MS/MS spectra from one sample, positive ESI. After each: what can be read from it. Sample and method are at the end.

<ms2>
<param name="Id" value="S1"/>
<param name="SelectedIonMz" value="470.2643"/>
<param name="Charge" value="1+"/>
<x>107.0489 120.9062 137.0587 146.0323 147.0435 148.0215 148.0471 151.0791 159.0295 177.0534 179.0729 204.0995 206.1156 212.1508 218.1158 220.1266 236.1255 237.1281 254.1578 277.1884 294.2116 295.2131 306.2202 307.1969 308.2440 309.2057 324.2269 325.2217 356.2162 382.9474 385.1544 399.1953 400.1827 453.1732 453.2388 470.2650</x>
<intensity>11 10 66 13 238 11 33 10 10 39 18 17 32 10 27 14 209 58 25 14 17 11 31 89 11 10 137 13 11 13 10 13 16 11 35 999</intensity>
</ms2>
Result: Ion C26H36N3O5+, likely [M+H]+ of C26H35N3O5; structure open. RT = 2.7 min.
Fragment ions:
107.0489: C7H7O+
147.0435: C9H7O2+
159.0295: C6H7O5+
236.1255: C8H18N3O5+
309.2057: C18H29O4+ loss of C8H7N3O
324.2269: C17H30N3O3+ loss of C9H6O2
356.2162: C17H30N3O5+ loss of C9H6
453.2388: C26H33N2O5+ loss of NH3
470.2650: C26H36N3O5+ precursor

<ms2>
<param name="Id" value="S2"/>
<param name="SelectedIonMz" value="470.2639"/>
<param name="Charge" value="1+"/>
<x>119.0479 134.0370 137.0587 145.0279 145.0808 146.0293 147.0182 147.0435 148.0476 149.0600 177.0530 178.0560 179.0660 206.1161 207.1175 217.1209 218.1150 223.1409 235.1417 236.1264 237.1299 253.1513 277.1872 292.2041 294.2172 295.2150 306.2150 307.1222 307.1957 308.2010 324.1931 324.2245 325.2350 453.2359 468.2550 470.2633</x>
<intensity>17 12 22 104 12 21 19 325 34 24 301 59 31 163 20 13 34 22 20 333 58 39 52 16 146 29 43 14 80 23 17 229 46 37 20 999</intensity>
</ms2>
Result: Ion C26H36N3O5+, likely [M+H]+ of C26H35N3O5; structure open. Class: Cinnamic acids and derivatives. RT = 2.7 min.
Fragment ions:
145.0279: C9H5O2+
147.0435: C9H7O2+
149.0600: C9H9O2+
179.0660: C5H11N2O5+
206.1161: C12H16NO2+
236.1264: C13H18NO3+
294.2172: C16H28N3O2+ loss of C10H8O3
324.1931: C16H26N3O4+ loss of C10H10O
453.2359: C26H33N2O5+ loss of NH3
470.2633: C26H36N3O5+ precursor

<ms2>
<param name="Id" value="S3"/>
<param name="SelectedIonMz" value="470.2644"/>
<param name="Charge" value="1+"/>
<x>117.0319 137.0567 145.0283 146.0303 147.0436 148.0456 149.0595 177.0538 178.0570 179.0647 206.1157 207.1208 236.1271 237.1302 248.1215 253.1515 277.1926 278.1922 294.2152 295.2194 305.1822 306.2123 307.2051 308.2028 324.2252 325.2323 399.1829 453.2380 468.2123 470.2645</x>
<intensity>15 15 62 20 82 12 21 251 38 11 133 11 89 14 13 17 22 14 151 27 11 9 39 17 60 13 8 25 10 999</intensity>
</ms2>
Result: Ion C26H36N3O5+, likely [M+H]+ of C26H35N3O5; structure open. Class: Cinnamic acids and derivatives. RT = 2.7 min.
Fragment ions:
137.0567: C3H9N2O4+
145.0283: C9H5O2+
147.0436: C9H7O2+
149.0595: C9H9O2+
177.0538: C10H9O3+
236.1271: C13H18NO3+
277.1926: C16H25N2O2+ loss of C10H11NO3
278.1922: C20H24N+ loss of C6H12N2O5
307.2051: C22H27O+ loss of C4H9N3O4
308.2028: C21H26NO+ loss of C5H10N2O4
453.2380: C26H33N2O5+ loss of NH3
470.2645: C26H36N3O5+ precursor

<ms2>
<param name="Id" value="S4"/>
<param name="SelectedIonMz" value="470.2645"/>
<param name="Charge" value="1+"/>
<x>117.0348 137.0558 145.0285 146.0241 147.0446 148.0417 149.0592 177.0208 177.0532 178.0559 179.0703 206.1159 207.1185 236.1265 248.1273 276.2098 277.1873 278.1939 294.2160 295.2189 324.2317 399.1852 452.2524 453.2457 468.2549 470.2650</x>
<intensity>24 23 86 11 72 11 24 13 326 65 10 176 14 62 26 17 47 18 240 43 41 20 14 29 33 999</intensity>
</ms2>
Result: Ion formula C26H36N3O5+; adduct and structure open. Class: Cinnamic acids and derivatives. RT = 2.7 min.
Fragment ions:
117.0348: C8H5O+
137.0558: C3H9N2O4+
145.0285: C9H5O2+
147.0446: C9H7O2+
149.0592: C9H9O2+
236.1265: C13H18NO3+
248.1273: C14H18NO3+
294.2160: C16H28N3O2+ loss of C10H8O3
324.2317: C22H30NO+ loss of C4H6N2O4
452.2524: C26H34N3O4+ loss of H2O
470.2650: C26H36N3O5+ precursor

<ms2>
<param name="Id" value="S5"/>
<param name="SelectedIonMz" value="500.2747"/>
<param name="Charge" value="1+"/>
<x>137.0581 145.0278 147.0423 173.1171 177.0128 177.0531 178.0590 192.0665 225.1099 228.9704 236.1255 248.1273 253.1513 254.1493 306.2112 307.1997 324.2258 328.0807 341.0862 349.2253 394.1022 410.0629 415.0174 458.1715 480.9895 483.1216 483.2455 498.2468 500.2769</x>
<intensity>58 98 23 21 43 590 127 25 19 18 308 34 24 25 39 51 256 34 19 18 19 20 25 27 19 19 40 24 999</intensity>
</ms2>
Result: Ion C27H38N3O6+, likely [M+H]+ of C27H37N3O6; structure open. RT = 2.8 min.
Fragment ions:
145.0278: C9H5O2+
192.0665: C10H10NO3+
248.1273: C14H18NO3+
254.1493: C12H20N3O3+
328.0807: C17H14NO6+ loss of C10H24N2
483.2455: C27H35N2O6+ loss of NH3
500.2769: C27H38N3O6+ precursor
Structure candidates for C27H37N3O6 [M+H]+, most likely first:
0.09 COc1cc(C=CC(=O)NCCCCNCCCNC(=O)CCc2ccc(O)c(OC)c2)ccc1O (in silico)
0.05 COc1cc(C=CC(=O)N(CCCCN)CCCNC(=O)CCc2ccc(O)c(OC)c2)ccc1O (in silico)
0.86 not listed

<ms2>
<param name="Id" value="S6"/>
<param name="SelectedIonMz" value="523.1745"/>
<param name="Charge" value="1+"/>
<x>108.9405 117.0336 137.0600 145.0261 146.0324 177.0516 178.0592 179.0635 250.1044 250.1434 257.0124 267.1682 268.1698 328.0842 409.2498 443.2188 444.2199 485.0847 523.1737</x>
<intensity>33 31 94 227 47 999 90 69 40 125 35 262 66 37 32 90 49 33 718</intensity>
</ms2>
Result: Ion C24H31N2O9S+, likely [M+H]+ of C24H30N2O9S; structure open. Class: Cinnamic acids and derivatives. RT = 2.9 min.
Fragment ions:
137.0600: C8H9O2+
177.0516: C5H9N2O5+
179.0635: C9H11N2S+
250.1434: C14H20NO3+
443.2188: C24H31N2O6+ loss of SO3
523.1737: C24H31N2O9S+ precursor
Structure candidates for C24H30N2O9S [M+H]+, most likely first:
0.18 COc1cc(CCC(=O)NCCCCNC(=O)C=Cc2ccc(OS(=O)(=O)O)c(OC)c2)ccc1O (in silico)
0.82 not listed

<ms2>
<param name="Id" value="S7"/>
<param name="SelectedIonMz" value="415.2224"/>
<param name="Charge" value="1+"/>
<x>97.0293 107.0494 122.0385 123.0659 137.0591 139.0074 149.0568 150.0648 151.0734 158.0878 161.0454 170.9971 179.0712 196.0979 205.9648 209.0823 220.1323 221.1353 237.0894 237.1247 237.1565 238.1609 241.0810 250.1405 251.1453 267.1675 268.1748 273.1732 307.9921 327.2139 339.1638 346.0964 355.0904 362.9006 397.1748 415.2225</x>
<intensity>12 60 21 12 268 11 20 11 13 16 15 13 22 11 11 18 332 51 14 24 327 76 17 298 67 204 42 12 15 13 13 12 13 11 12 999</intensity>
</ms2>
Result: Ion C23H31N2O5+, likely [M+H]+ of C23H30N2O5; structure open. Class: Phenols. RT = 3.0 min.
Fragment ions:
107.0494: C7H7O+
137.0591: C8H9O2+
149.0568: C4H9N2O4+
161.0454: C6H9O5+
179.0712: C10H11O3+
209.0823: C11H13O4+
220.1323: C13H18NO2+ loss of C10H13NO3
237.0894: C16H13O2+ loss of C7H18N2O3
237.1247: C12H17N2O3+ loss of C11H14O2
241.0810: C10H13N2O5+ loss of C13H18
415.2225: C23H31N2O5+ precursor
Structure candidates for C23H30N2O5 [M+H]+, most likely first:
0.20 COc1cc(CCC(=O)NCCCCNC(=O)CCc2ccc(O)cc2)ccc1O (in silico)
0.80 not listed

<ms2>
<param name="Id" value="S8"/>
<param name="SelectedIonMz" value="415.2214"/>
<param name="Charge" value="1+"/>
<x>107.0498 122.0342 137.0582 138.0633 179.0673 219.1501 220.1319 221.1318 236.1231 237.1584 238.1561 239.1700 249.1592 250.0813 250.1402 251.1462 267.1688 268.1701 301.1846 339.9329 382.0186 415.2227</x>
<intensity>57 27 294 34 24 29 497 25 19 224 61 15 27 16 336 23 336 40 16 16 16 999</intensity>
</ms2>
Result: Ion C23H31N2O5+, likely [M+H]+ of C23H30N2O5; structure open. Class: Phenols. RT = 3.0 min.
Fragment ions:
107.0498: C7H7O+
179.0673: C5H11N2O5+
219.1501: C13H19N2O+ loss of C10H12O4
220.1319: C13H18NO2+ loss of C10H13NO3
221.1318: C17H17+ loss of C6H14N2O5
237.1584: C13H21N2O2+ loss of C10H10O3
249.1592: C14H21N2O2+ loss of C9H10O3
267.1688: C14H23N2O3+ loss of C9H8O2
415.2227: C23H31N2O5+ precursor
Structure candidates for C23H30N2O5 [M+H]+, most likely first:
0.20 COc1cc(CCC(=O)NCCCCNC(=O)CCc2ccc(O)cc2)ccc1O (in silico)
0.80 not listed

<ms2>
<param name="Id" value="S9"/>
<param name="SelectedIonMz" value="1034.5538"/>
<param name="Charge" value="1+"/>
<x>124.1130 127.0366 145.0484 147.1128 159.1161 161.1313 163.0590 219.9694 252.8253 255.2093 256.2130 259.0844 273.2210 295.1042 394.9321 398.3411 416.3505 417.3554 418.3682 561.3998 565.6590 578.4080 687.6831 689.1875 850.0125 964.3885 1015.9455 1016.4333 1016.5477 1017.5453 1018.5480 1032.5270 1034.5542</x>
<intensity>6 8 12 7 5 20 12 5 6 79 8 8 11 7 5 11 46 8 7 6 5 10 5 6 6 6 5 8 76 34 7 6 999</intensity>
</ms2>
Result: Tomatine, CC1CCC2(NC1)OC1CC3C4CCC5CC(OC6OC(CO)C(OC7OC(CO)C(O)C(OC8OCC(O)C(O)C8O)C7OC7OC(CO)C(O)C(O)C7O)C(O)C6O)CCC5(C)C4CCC3(C)C1C2C or a close isomer (C50H83NO21, [M+H]+). Class: Steroids and steroid derivatives. RT = 3.5 min.
Fragment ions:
124.1130: C8H14N+
145.0484: C6H9O4+
159.1161: C12H15+
161.1313: C12H17+
163.0590: C6H11O5+
255.2093: C19H27+
273.2210: C19H29O+
295.1042: C11H19O9+
398.3411: C27H44NO+
416.3505: C27H46NO2+
418.3682: C27H48NO2+
578.4080: C33H56NO7+
1016.5477: C50H82NO20+ loss of H2O
1034.5542: C50H84NO21+ precursor
Structure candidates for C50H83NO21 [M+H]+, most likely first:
0.42 Tomatine, CC1CCC2(NC1)OC1CC3C4CCC5CC(OC6OC(CO)C(OC7OC(CO)C(O)C(OC8OCC(O)C(O)C8O)C7OC7OC(CO)C(O)C(O)C7O)C(O)C6O)CCC5(C)C4CCC3(C)C1C2C
0.27 CC1CCC2(NC1)OC1CC3C4CCC5CC(OC6OC(CO)C(OC7OC(CO)C(OC8OCC(O)C(O)C8O)C(O)C7OC7OC(CO)C(O)C(O)C7O)C(O)C6O)CCC5(C)C4CCC3(C)C1C2C
0.07 CC1CCC2(NC1)OC1CC3C4CCC5CC(OC6OC(CO)C(OC7OC(CO)C(O)C(OC8OCC(O)C(O)C8O)C7O)C(O)C6OC6OC(CO)C(O)C(O)C6O)CCC5(C)C4CCC3(C)C1C2C
0.06 CC1CCC2(NC1)OC1CC3C4CCC5CC(OC6OC(CO)C(OC7OC(CO)C(O)C(O)C7OC7OC(CO)C(O)C(O)C7O)C(OC7OCC(O)C(O)C7O)C6O)CCC5(C)C4CCC3(C)C1C2C
0.04 CC1CCC2(NC1)OC1CC3C4CCC5CC(OC6OC(CO)C(OC7OC(CO)C(O)C(OC8OCC(O)C(O)C8OC8OC(CO)C(O)C(O)C8O)C7O)C(O)C6O)CCC5(C)C4CCC3(C)C1C2C
0.14 not listed

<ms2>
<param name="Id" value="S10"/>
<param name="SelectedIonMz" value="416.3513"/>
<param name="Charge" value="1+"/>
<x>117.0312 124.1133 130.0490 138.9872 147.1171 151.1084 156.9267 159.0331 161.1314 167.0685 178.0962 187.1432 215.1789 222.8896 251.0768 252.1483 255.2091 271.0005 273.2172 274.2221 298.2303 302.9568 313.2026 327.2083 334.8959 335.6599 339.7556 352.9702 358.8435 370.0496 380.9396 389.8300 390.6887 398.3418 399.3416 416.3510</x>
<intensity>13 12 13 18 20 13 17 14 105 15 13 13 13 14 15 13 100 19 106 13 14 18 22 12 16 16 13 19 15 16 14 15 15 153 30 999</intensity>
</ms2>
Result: Ion formula C27H46NO2+; adduct and structure open. Class: Steroids and steroid derivatives. Possibly formed in the source. RT = 3.5 min.
Fragment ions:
124.1133: C8H14N+
147.1171: C11H15+
161.1314: C12H17+
215.1789: C16H23+
255.2091: C19H27+ loss of C8H19NO2
398.3418: C27H44NO+ loss of H2O
416.3510: C27H46NO2+ precursor

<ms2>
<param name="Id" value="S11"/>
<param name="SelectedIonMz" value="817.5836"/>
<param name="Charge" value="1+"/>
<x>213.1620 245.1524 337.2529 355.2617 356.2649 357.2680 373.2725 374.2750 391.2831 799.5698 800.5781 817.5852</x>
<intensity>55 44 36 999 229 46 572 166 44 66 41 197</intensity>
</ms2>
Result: Ion formula C48H81O10+; adduct and structure open. Class: Steroids and steroid derivatives. RT = 4.5 min.
Fragment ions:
245.1524: C16H21O2+
355.2617: C24H35O2+
373.2725: C24H37O3+
391.2831: C24H39O4+
799.5698: C48H79O9+ loss of H2O
817.5852: C48H81O10+ precursor
Structure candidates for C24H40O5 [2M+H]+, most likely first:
0.30 cholic acid, CC(CCC(=O)O)C1CCC2C3C(O)CC4CC(O)CCC4(C)C3CC(O)C12C
0.70 not listed

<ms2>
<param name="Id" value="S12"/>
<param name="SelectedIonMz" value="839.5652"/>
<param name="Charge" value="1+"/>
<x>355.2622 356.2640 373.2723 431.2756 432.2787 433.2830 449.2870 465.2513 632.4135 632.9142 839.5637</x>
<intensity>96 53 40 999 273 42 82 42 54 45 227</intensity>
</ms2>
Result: Ion formula C48H80NaO10+; adduct and structure open. Class: Steroids and steroid derivatives. RT = 4.5 min.
Fragment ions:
465.2513: C25H37O8+
839.5637: C48H80NaO10+ precursor

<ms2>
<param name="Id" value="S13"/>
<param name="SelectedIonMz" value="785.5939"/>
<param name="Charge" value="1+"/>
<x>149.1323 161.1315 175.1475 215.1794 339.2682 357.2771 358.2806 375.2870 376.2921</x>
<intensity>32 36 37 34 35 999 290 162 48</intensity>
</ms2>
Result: Ion formula C48H81O8+; adduct and structure open. Class: Steroids and steroid derivatives. RT = 5.2 min.
Fragment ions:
357.2771: C24H37O2+
375.2870: C24H39O3+
Structure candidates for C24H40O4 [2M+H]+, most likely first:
0.30 ChenoDeoxyCholic acid, CC(CCC(=O)O)C1CCC2C3C(O)CC4CC(O)CCC4(C)C3CCC12C
0.06 Hyodeoxycholic acid, CC(CCC(=O)O)C1CCC2C3CC(O)C4CC(O)CCC4(C)C3CCC12C
0.64 not listed

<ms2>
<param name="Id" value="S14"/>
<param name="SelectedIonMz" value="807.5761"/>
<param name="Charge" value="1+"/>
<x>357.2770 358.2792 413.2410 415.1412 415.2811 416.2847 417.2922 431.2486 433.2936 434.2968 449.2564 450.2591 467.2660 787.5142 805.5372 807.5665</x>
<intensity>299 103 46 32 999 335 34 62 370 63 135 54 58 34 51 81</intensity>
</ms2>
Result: Ion formula C48H80NaO8+; adduct and structure open. Class: Steroids and steroid derivatives. RT = 5.2 min.
Fragment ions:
449.2564: C25H37O7+
467.2660: C25H39O8+
807.5665: C48H80NaO8+ precursor

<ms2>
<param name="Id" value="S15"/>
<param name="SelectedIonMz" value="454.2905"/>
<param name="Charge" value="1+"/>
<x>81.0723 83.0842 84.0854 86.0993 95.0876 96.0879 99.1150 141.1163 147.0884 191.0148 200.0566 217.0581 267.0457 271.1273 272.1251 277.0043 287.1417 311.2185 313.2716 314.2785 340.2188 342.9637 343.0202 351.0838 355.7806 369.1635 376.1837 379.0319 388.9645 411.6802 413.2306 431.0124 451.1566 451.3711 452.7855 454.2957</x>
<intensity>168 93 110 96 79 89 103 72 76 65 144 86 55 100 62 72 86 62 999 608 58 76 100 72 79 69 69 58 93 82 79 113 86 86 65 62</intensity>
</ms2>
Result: Level 3: LPE 16:0 | C21H44NO7P | [M+H]+. RT = 5.7 min.
Fragment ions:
272.1251: C9H23NO6P+ loss of C12H22O
313.2716: C19H37O3+ loss of C2H8NO4P
454.2957: C21H45NO7P+ precursor

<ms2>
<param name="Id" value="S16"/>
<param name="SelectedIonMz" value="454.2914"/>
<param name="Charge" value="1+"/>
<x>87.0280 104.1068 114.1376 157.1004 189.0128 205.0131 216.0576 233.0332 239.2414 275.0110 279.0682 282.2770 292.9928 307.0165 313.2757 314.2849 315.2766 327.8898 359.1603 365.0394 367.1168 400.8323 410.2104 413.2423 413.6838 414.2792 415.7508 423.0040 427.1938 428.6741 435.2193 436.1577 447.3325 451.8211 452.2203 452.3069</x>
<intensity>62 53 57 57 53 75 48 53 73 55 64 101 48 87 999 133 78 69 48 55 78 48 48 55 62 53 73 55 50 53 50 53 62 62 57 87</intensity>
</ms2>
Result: Level 3: LPE 16:0 | C21H44NO7P | [M+H]+. The spectrum gives chain length, not branching or attachment site. RT = 5.7 min.
Fragment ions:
157.1004: C12H13+
282.2770: C18H36NO+ loss of C3H9O6P
313.2757: C19H37O3+ loss of C2H8NO4P

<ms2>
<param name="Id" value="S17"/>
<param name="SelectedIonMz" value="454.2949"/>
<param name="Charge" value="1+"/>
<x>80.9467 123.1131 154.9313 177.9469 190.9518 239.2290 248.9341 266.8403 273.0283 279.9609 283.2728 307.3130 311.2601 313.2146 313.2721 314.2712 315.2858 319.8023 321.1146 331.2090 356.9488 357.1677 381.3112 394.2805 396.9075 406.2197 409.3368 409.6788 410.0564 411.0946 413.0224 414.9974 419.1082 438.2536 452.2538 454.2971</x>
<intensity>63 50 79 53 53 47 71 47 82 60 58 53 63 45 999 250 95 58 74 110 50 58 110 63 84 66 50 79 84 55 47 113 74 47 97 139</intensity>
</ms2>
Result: LPE 16:0, C21H44NO7P, [M+H]+; lysophosphatidylethanolamine by its class-specific fragments. RT = 5.7 min.
Fragment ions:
311.2601: C19H35O3+ loss of C2H10NO4P
313.2146: C14H34O5P+ loss of C7H11NO2
313.2721: C19H37O3+ loss of C2H8NO4P
314.2712: C18H36NO3+ loss of C3H9O4P
454.2971: C21H45NO7P+ precursor

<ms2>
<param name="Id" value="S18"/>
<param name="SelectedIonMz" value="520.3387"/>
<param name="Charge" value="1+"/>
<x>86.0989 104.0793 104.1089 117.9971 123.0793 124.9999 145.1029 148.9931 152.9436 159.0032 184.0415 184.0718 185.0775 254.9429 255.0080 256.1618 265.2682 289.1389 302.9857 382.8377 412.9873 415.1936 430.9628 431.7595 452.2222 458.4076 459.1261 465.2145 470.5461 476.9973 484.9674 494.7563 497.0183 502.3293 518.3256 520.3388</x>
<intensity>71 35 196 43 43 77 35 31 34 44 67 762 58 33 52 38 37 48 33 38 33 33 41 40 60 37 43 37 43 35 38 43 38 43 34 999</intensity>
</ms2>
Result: Ion formula C26H51NO7P+; adduct and structure open. Class: Glycerophospholipids. RT = 5.8 min.
Fragment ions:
123.0793: C8H11O+
124.9999: C2H6O4P+
502.3293: C26H49NO6P+ loss of H2O
520.3388: C26H51NO7P+ precursor

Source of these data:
Source: Homo sapiens
Instrument: impact
Preparation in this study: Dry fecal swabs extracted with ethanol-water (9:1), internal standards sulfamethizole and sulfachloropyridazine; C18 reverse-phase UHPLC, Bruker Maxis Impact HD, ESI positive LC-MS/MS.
Sample: time: day 18; extract: ethanol-water (9:1); method: C18 reverse phase, ESI positive, Maxis Impact HD; material: feces; clinical group: healthy
Dataset: Malawi Legume Study
Tags: Stool, metabolomics
